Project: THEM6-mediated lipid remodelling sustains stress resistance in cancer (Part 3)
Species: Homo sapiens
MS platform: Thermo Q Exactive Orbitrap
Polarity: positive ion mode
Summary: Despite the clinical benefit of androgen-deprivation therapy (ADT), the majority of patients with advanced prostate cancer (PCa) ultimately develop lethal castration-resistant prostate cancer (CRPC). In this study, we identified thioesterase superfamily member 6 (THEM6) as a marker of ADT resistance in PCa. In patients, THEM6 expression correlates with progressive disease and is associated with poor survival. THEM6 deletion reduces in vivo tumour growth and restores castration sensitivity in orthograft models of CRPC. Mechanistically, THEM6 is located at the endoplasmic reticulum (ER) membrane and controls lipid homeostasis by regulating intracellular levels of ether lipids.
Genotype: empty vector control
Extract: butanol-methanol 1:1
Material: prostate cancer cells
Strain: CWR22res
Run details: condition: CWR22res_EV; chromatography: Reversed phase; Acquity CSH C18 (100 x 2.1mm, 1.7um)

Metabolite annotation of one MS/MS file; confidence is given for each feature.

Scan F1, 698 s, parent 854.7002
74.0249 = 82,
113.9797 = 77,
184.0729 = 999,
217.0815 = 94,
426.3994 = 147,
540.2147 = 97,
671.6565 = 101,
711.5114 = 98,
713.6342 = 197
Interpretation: Level 3: PC O-42:3 | C50H96NO7P | [M+H]+.
Peaks:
  184.0729 C5H15NO4P+

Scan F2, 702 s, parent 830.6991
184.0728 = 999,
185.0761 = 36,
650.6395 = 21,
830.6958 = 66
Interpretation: [M+H]+ of PC O-40:1, C48H96NO7P (rule-based lipid annotation).
Peaks:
  184.0728 C5H15NO4P+
  830.6958 C48H97NO7P+ precursor

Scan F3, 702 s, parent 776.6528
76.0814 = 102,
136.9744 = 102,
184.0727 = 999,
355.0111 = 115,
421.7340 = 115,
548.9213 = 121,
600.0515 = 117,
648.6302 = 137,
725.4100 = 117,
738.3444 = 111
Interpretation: [M+H]+ of PC O-36:0, C44H90NO7P (rule-based lipid annotation).
Peaks:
  184.0727 C5H15NO4P+

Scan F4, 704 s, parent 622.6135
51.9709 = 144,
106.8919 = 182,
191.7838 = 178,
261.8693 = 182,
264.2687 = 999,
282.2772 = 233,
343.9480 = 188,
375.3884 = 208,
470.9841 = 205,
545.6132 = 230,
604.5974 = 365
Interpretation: Cer 18:1;O2/22:0, C40H79NO3, [M+H]+; ceramide by its class-specific fragments. Double-bond positions are not determined.
Peaks:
  264.2687 C18H34N+
  282.2772 C18H36NO+

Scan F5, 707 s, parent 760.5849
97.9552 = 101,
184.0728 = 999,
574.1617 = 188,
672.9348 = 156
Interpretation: Lipid PC 34:1 (C42H82NO8P, [M+H]+); chains and positions are not fixed.
Peaks:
  184.0728 C5H15NO4P+

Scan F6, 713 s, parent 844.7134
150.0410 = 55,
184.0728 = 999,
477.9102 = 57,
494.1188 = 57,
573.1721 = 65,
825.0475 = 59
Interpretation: [M+H]+ of PC O-41:1, C49H98NO7P (rule-based lipid annotation).
Peaks:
  184.0728 C5H15NO4P+

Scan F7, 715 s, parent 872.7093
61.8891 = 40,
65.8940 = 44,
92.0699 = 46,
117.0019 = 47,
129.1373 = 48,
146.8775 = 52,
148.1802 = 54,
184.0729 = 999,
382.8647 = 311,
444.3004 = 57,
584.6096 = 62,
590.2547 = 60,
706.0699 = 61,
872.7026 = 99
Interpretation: PC 42:1, C50H98NO8P, [M+H]+; phosphatidylcholine by its class-specific fragments.
Peaks:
  92.0699 C3H10NO2+
  184.0729 C5H15NO4P+
  584.6096 C41H78N+
  872.7026 C50H99NO8P+ precursor

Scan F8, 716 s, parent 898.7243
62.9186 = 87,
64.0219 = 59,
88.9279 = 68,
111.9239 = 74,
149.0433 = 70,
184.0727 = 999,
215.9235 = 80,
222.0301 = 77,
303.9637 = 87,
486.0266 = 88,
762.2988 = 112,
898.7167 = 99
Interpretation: Lipid: PC 44:2 (C52H100NO8P, [M+H]+).
Peaks:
  149.0433 C5H9O5+
  184.0727 C5H15NO4P+
  222.0301 C10H9NO3P+
  898.7167 C52H101NO8P+ precursor

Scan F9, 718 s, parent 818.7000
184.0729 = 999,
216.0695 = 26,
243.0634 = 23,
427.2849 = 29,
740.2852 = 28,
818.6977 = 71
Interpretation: ether phosphatidylcholine; PC O-39:0; C47H96NO7P; [M+H]+. Only the total of carbons and double bonds is known.
Peaks:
  184.0729 C5H15NO4P+
  818.6977 C47H97NO7P+ precursor

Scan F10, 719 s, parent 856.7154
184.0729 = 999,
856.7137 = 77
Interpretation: Level 3: PC O-42:2 | C50H98NO7P | [M+H]+.
Peaks:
  184.0729 C5H15NO4P+
  856.7137 C50H99NO7P+ precursor

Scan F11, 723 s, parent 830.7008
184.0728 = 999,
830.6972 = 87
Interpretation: [M+H]+ of PC O-40:1, C48H96NO7P (rule-based lipid annotation).
Peaks:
  184.0728 C5H15NO4P+
  830.6972 C48H97NO7P+ precursor

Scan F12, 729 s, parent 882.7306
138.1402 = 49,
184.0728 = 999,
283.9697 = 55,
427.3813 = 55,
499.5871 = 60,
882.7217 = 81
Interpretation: ether phosphatidylcholine; PC O-44:3; C52H100NO7P; [M+H]+.
Peaks:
  184.0728 C5H15NO4P+
  882.7217 C52H101NO7P+ precursor
